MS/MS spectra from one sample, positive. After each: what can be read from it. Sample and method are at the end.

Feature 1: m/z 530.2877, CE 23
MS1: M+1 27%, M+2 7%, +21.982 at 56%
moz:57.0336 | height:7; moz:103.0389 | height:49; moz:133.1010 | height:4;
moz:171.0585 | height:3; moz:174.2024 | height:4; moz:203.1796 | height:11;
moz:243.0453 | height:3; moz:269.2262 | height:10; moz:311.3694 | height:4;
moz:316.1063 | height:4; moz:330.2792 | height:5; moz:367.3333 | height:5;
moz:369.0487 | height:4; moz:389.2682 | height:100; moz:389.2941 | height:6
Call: Ion formula C26H45NO8P+; adduct and structure open. Likely class: Glycerophospholipids. (p = 0.97). Observed at 4.4 min.
Assigned peaks: 389.2682 C24H37O4+ | 330.2792 C22H36NO+ | 269.2262 C20H29+ | 203.1796 C15H23+ | 103.0389 C4H7O3+ | 57.0336 C3H5O+

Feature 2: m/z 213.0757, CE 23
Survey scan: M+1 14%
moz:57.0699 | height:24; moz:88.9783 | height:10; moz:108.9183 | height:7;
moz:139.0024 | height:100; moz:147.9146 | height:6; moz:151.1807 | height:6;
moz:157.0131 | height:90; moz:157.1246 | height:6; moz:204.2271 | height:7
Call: Likely formula C10H12O5 ([M+H]+, ion C10H13O5+). Likely class: Furans. (p = 0.98). Observed at 4.6 min.
Assigned peaks: 157.0131 C6H5O5+ (C4H8 lost) | 57.0699 C4H9+
Candidates for C10H12O5 [M+H]+, with the chance of each: 0.08 2-butoxycarbonylfuran-3-carboxylic acid, CCCCOC(=O)c1occc1C(=O)O | 0.03 3-butoxycarbonylfuran-2-carboxylic acid, CCCCOC(=O)c1ccoc1C(=O)O | 0.89 none of these

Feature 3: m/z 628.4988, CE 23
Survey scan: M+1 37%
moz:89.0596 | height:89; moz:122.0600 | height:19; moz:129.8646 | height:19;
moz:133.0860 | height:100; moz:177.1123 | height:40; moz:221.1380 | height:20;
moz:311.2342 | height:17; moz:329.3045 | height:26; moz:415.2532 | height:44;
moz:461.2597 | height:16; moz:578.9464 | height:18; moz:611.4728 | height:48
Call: Likely formula C32H66O10 ([M+NH4]+, ion C32H70NO10+). Likely class: Organooxygen compounds. (p = 0.92). Observed at 5.0 min.
Assigned peaks: 611.4728 C32H67O10+ (NH3 lost) | 415.2532 C18H39O10+ | 329.3045 C20H41O3+ | 221.1380 C10H21O5+ | 177.1123 C8H17O4+ | 133.0860 C6H13O3+ | 89.0596 C4H9O2+
Candidates for C32H66O10 [M+NH4]+, with the chance of each: 0.47 CCCCCCCCCCCCCCOCCOCCOCCOCCOCCOCCOCCOCCOCCO | 0.53 none of these

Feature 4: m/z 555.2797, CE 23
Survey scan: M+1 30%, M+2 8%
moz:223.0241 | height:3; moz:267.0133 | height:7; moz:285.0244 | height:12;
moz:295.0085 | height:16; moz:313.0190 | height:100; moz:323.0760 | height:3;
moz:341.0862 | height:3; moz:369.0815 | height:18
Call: Tentative composition C28H43O11+. (p = 0.50). Observed at 4.8 min.
Assigned peaks: 369.0815 C16H17O10+ | 313.0190 C12H9O10+ | 295.0085 C12H7O9+ | 285.0244 C11H9O9+ | 267.0133 C11H7O8+

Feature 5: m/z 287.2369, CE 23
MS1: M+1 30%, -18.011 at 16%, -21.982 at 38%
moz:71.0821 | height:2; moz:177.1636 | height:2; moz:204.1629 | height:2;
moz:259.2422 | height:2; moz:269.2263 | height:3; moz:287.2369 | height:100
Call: Ion formula C20H31O+; adduct and structure open. (p = 1.00). Observed at 5.0 min.
Assigned peaks: 287.2369 C20H31O+ precursor | 269.2263 C20H29+ (H2O lost) | 259.2422 C19H31+ (CO lost) | 177.1636 C13H21+

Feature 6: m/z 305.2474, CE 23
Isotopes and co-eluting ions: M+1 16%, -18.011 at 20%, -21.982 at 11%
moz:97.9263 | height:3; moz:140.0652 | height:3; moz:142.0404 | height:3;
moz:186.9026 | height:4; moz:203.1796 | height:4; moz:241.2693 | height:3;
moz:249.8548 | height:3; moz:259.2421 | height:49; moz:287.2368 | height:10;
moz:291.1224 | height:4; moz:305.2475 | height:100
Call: Ion formula C20H33O2+; adduct and structure open. (p = 0.98). Observed at 5.0 min.
Assigned peaks: 305.2475 C20H33O2+ precursor | 287.2368 C20H31O+ (H2O lost) | 259.2421 C19H31+ (CH2O2 lost) | 203.1796 C15H23+
Candidates for C20H32O2 [M+H]+, with the chance of each: 0.20 8-Abietenic acid, CC(C)C1CCC2=C(CCC3C(C)(C(=O)O)CCCC23C)C1 | 0.12 8(14)-Abietenic acid, CC(C)C1C=C2CCC3C(C)(C(=O)O)CCCC3(C)C2CC1 | 0.04 CCC1(C)C=C2CCC3C(C)(C(=O)O)CCCC3(C)C2CC1 | 0.64 none of these

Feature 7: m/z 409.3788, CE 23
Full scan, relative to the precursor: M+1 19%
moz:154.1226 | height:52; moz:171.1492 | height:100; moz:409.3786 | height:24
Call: Tentative composition C25H49N2O2+. (p = 0.83). Observed at 5.0 min.
Assigned peaks: 409.3786 C25H49N2O2+ precursor | 171.1492 C9H19N2O+ | 154.1226 C9H16NO+

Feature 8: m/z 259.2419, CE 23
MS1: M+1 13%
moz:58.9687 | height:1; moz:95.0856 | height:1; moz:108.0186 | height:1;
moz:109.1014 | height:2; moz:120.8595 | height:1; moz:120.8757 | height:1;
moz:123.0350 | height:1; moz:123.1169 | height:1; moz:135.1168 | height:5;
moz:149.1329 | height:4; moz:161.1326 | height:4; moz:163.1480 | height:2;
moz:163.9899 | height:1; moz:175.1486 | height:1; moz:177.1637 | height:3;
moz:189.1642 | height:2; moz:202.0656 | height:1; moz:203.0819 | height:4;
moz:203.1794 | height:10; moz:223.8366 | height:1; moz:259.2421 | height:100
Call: Ion formula C19H31+; adduct and structure open. (p = 1.00). Observed at 4.9 min.
Assigned peaks: 259.2421 C19H31+ precursor | 203.1794 C15H23+ (C4H8 lost) | 189.1642 C14H21+ (C5H10 lost) | 177.1637 C13H21+ (C6H10 lost) | 175.1486 C13H19+ (C6H12 lost) | 163.1480 C12H19+ (C7H12 lost) | 161.1326 C12H17+ (C7H14 lost) | 149.1329 C11H17+ | 135.1168 C10H15+ | 123.1169 C9H15+ | 109.1014 C8H13+ | 95.0856 C7H11+

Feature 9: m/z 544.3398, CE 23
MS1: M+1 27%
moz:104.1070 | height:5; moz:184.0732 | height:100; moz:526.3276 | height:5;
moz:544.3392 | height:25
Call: lysophosphatidylcholine; LPC 20:4; C28H50NO7P; [M+H]+. The chain is known only by its carbons and double bonds. Observed at 4.3 min.
Assigned peaks: 544.3392 C28H51NO7P+ precursor | 526.3276 C28H49NO6P+ (H2O lost) | 184.0732 C5H15NO4P+ | 104.1070 C5H14NO+

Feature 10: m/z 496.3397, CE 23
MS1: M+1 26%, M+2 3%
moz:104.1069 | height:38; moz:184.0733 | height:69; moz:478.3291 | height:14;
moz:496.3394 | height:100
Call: Ion formula C24H51NO7P+; adduct and structure open. Likely class: Glycerophospholipids. (p = 0.99). Observed at 4.5 min.
Assigned peaks: 496.3394 C24H51NO7P+ precursor | 478.3291 C24H49NO6P+ (H2O lost) | 184.0733 C5H15NO4P+ | 104.1069 C5H14NO+

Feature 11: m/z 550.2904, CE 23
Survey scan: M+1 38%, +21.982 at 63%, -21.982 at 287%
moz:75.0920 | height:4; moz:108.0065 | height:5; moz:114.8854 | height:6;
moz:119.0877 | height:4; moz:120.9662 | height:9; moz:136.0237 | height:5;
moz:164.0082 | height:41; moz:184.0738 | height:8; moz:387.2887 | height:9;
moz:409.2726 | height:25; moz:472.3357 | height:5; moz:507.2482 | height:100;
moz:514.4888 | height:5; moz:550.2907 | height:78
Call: Ion formula C27H46NNaO7P+; adduct and structure open. (p = 0.98). Observed at 4.5 min.
Assigned peaks: 550.2907 C27H46NNaO7P+ precursor | 507.2482 C25H41NaO7P+ (C2H5N lost) | 387.2887 C25H39O3+ | 164.0082 C2H8NNaO4P+ | 108.0065 C3H3NNaO2+

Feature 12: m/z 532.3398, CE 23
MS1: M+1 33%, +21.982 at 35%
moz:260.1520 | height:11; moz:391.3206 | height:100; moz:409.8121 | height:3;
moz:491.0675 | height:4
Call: Lipid: LPE 22:3 (C27H50NO7P, [M+H]+). Observed at 5.0 min.
Assigned peaks: 391.3206 C25H43O3+

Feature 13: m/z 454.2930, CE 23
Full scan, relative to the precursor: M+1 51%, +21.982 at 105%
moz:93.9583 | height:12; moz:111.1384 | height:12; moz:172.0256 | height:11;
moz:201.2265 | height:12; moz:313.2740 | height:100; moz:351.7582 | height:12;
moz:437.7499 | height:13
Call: lysophosphatidylethanolamine; LPE 16:0; C21H44NO7P; [M+H]+. Observed at 4.5 min.
Assigned peaks: 313.2740 C19H37O3+

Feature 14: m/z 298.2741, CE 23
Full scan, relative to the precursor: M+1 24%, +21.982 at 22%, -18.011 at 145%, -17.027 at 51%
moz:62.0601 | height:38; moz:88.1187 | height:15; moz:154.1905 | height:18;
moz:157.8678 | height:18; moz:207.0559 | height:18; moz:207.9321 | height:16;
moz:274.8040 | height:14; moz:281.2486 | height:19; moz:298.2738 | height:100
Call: NAE 16:1, C18H35NO2, [M+H]+; N-acylethanolamine by its class-specific fragments. Observed at 4.4 min.
Assigned peaks: 298.2738 C18H36NO2+ precursor | 62.0601 C2H8NO+

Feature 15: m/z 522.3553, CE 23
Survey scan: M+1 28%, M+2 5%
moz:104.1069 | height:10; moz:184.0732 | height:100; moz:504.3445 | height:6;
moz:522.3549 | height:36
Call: Ion formula C26H53NO7P+; adduct and structure open. (p = 1.00). Observed at 4.6 min.
Assigned peaks: 522.3549 C26H53NO7P+ precursor | 504.3445 C26H51NO6P+ (H2O lost) | 184.0732 C5H15NO4P+ | 104.1069 C5H14NO+

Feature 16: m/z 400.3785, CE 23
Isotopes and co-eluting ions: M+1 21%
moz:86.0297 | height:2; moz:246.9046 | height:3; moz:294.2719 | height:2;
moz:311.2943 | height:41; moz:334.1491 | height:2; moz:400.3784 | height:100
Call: Ion formula C24H50NO3+; adduct and structure open. (p = 0.93). Observed at 4.8 min.
Assigned peaks: 400.3784 C24H50NO3+ precursor | 311.2943 C20H39O2+ (C4H11NO lost)
Candidates for C24H50NO3 [M]+, with the chance of each: 0.14 2-hydroxyethyl-dimethyl-(2-octadecanoyloxyethyl)azanium, CCCCCCCCCCCCCCCCCC(=O)OCC[N+](C)(C)CCO | 0.86 none of these

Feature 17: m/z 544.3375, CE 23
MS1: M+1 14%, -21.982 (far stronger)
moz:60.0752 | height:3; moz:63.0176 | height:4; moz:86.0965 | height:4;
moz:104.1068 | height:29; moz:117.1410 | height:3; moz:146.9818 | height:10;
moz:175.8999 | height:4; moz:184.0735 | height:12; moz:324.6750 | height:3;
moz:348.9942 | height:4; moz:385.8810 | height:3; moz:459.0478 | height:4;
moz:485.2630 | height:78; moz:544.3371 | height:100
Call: Likely formula C26H52NO7P ([M+Na]+, ion C26H52NNaO7P+). Likely class: Glycerophospholipids. (p = 0.94). Observed at 4.7 min.
Assigned peaks: 544.3371 C26H52NNaO7P+ precursor | 485.2630 C23H43NaO7P+ (C3H9N lost) | 146.9818 C2H5NaO4P+ | 104.1068 C5H14NO+ | 86.0965 C5H12N+

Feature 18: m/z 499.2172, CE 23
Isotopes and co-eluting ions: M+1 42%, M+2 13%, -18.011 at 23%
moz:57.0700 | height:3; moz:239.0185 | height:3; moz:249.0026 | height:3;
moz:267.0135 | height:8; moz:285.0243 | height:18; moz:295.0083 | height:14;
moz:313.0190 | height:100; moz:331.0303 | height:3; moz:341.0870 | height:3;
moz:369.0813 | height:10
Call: Precursor ion composition C24H35O11+; no structure assigned. Observed at 4.7 min.
Assigned peaks: 369.0813 C16H17O10+ | 313.0190 C12H9O10+ | 285.0243 C11H9O9+ | 267.0135 C11H7O8+

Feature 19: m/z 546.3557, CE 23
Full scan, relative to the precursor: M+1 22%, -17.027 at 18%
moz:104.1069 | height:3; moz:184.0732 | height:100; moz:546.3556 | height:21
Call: Level 3: LPC 20:3 | C28H52NO7P | [M+H]+. Double-bond position and branching are not determined. Observed at 4.5 min.
Assigned peaks: 546.3556 C28H53NO7P+ precursor | 184.0732 C5H15NO4P+

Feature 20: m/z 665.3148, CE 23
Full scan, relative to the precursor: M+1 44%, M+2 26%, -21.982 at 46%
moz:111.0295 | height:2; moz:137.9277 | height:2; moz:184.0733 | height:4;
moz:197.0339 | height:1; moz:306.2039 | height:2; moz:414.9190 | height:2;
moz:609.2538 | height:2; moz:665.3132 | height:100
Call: Unassigned. Observed at 4.5 min.

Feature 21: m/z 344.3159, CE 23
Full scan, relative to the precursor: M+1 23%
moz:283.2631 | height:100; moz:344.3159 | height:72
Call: Ion formula C20H42NO3+; adduct and structure open. (p = 0.94). Observed at 4.8 min.
Assigned peaks: 344.3159 C20H42NO3+ precursor | 283.2631 C18H35O2+ (C2H7NO lost)

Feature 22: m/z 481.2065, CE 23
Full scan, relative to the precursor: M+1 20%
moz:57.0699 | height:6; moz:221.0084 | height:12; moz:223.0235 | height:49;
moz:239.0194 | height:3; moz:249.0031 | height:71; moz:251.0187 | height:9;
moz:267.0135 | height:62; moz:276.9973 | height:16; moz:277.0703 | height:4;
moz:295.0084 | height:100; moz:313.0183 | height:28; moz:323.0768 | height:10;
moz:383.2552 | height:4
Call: Ion formula C24H33O10+; adduct and structure open. (p = 0.94). Observed at 4.4 min.
Assigned peaks: 323.0768 C15H15O8+ | 313.0183 C12H9O10+ | 295.0084 C12H7O9+ | 277.0703 C14H13O6+ | 267.0135 C11H7O8+ | 251.0187 C11H7O7+ | 223.0235 C10H7O6+ | 57.0699 C4H9+

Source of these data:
Organism or sample type: Homo sapiens
Acquired on: Thermo Orbitrap Exploris 240
Material: cultured fibroblast cells
Strain: HFF-hTERT fibroblasts
Treatment: mock infection
Time: 72 hours post infection
Sample: infection status: Uninfected
Dataset: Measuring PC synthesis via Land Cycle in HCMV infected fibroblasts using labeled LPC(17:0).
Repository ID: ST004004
